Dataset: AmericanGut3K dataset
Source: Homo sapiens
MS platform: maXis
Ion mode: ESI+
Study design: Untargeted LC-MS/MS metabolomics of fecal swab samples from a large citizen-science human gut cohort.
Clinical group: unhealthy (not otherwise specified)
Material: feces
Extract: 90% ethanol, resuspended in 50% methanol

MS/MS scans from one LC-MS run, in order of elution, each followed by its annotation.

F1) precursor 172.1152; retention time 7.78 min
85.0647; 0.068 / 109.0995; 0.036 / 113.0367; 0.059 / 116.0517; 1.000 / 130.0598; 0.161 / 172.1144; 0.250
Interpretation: Ion C9H18NS+, likely [M+H]+ of C9H17NS; structure open.
Possible structures for C9H17NS [M+H]+ (probability): CC1=NC(CC(C)C)SC1C 0.37 | CCC(C)C1N=C(C)C(C)S1 0.04 | something else 0.59
Assigned peaks: 116.0517 = C5H10NS+ (loss of C4H8) | 172.1144 = precursor

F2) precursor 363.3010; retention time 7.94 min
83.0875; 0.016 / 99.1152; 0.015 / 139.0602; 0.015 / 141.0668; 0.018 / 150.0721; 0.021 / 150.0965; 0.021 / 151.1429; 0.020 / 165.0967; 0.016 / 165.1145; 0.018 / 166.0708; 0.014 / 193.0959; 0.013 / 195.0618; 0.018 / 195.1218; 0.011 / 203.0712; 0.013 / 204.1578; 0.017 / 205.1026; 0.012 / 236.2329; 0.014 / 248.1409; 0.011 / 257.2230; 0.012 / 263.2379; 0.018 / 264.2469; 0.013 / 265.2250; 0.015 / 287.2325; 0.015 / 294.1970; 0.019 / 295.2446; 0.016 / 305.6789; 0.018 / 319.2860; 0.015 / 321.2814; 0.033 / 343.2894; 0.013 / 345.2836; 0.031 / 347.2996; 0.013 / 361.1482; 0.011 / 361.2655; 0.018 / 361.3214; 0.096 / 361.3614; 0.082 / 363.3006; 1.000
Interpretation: No annotation.

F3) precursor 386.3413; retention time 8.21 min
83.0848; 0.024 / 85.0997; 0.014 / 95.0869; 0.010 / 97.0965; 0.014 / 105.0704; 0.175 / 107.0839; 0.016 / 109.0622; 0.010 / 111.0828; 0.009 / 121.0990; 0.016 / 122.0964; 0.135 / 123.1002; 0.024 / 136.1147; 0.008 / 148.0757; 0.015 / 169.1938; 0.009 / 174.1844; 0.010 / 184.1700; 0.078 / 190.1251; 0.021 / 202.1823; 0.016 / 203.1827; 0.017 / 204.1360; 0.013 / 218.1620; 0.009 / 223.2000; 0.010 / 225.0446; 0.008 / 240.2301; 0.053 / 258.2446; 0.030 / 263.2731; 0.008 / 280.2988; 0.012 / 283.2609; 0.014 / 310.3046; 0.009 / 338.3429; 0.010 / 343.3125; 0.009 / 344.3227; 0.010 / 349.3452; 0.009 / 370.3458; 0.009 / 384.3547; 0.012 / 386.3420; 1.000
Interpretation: Ion C26H44NO+, likely [M+H]+ of C26H43NO; structure open.
Assigned peaks: 83.0848 = C6H11+ | 105.0704 = C8H9+ | 122.0964 = C8H12N+ | 148.0757 = C9H10NO+ | 169.1938 = C12H25+ | 174.1844 = C10H24NO+ | 263.2731 = C19H35+ | 280.2988 = C19H38N+ | 386.3420 = precursor

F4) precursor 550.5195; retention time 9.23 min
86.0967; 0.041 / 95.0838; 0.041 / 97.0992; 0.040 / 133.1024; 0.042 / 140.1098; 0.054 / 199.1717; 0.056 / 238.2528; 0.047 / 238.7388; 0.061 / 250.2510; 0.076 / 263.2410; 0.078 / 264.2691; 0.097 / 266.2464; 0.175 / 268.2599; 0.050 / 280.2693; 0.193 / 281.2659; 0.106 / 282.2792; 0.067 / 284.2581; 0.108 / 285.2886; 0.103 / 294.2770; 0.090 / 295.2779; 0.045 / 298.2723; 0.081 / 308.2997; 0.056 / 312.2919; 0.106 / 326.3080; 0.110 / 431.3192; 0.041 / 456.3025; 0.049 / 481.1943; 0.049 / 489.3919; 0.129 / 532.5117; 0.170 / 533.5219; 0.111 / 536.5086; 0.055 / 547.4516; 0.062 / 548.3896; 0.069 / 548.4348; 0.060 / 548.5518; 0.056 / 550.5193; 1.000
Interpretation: ceramide; Cer 35:2;O2; C35H67NO3; [M+H]+. Sum composition; the individual chains are not resolved.
Assigned peaks: 238.2528 = C16H32N+ | 266.2464 = C17H32NO+ | 282.2792 = C18H36NO+ | 284.2581 = C17H34NO2+ | 294.2770 = C19H36NO+ | 298.2723 = C18H36NO2+ | 550.5193 = precursor
